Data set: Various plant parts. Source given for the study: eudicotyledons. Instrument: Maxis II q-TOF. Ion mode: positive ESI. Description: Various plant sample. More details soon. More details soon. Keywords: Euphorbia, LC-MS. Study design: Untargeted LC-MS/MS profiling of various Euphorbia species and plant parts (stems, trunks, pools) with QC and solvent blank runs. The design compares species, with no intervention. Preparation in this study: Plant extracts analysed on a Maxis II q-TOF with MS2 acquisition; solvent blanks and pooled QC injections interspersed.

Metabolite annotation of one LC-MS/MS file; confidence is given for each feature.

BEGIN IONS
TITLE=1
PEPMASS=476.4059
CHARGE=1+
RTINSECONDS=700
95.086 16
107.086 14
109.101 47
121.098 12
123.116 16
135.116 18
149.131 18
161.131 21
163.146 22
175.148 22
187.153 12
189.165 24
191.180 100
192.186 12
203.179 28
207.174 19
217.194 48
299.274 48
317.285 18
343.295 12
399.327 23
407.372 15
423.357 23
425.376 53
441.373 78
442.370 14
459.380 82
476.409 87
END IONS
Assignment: The ion is C30H54NO3+. Estimated probability 1.00.
Annotated peaks: 476.409 C30H54NO3+ (precursor); 459.380 C30H51O3+ loss of NH3; 441.373 C30H49O2+ loss of H2O + NH3; 399.327 C27H43O2+ loss of C3H11NO; 317.285 C22H37O+ loss of C8H17NO2; 299.274 C22H35+ loss of C8H19NO3; 217.194 C16H25+; 207.174 C14H23O+; 203.179 C15H23+; 191.180 C14H23+; 175.148 C13H19+; 149.131 C11H17+; 123.116 C9H15+; 109.101 C8H13+; 107.086 C8H11+; 95.086 C7H11+

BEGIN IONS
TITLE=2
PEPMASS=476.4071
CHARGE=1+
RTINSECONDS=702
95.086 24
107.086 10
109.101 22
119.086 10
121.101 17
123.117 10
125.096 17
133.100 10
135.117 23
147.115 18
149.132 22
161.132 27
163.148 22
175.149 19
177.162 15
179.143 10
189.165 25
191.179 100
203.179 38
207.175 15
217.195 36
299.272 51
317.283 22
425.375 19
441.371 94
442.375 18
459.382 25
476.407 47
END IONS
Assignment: The ion is C30H54NO3+. Estimated probability 0.98.
Annotated peaks: 476.407 C30H54NO3+ (precursor); 459.382 C30H51O3+ loss of NH3; 441.371 C30H49O2+ loss of H2O + NH3; 317.283 C22H37O+ loss of C8H17NO2; 299.272 C22H35+ loss of C8H19NO3; 217.195 C16H25+; 207.175 C14H23O+; 203.179 C15H23+; 191.179 C14H23+; 179.143 C12H19O+; 163.148 C12H19+; 149.132 C11H17+; 125.096 C8H13O+; 123.117 C9H15+; 119.086 C9H11+; 109.101 C8H13+; 107.086 C8H11+; 95.086 C7H11+

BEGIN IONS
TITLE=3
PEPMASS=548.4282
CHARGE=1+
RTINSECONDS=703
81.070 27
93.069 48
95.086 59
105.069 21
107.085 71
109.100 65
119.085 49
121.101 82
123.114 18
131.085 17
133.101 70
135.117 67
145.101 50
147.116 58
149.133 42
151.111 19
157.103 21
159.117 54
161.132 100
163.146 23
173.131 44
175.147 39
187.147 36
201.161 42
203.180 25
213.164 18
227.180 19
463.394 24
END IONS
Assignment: The ion is C33H58NO5+. Likely class: Prenol lipids. Estimated probability 1.00.
Annotated peaks: 227.180 C17H23+; 213.164 C16H21+; 203.180 C15H23+; 187.147 C14H19+; 175.147 C13H19+; 173.131 C13H17+; 151.111 C10H15O+; 131.085 C10H11+; 119.085 C9H11+; 109.100 C8H13+; 107.085 C8H11+; 105.069 C8H9+; 95.086 C7H11+; 93.069 C7H9+; 81.070 C6H9+

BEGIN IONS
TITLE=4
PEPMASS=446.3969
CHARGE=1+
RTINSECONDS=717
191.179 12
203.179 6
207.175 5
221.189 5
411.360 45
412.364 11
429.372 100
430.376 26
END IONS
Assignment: The ion is C29H52NO2+. Estimated probability 1.00.
Annotated peaks: 429.372 C29H49O2+ loss of NH3; 411.360 C29H47O+ loss of H2O + NH3; 221.189 C15H25O+; 207.175 C14H23O+; 203.179 C15H23+; 191.179 C14H23+

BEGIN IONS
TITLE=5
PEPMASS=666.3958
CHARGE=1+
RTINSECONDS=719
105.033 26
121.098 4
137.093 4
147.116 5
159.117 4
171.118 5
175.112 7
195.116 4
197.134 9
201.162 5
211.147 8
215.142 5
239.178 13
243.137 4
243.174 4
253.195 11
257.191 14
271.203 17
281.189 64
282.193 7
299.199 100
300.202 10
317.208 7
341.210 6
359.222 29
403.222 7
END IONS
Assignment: C39H56NO8+; most likely C39H52O8 as [M+NH4]+. No structure assigned. Estimated probability 0.94.
Annotated peaks: 359.222 C22H31O4+; 341.210 C22H29O3+; 299.199 C20H27O2+; 281.189 C20H25O+; 253.195 C19H25+; 243.174 C17H23O+; 243.137 C16H19O2+; 239.178 C18H23+; 215.142 C15H19O+; 211.147 C16H19+; 195.116 C15H15+; 175.112 C12H15O+; 105.033 C7H5O+
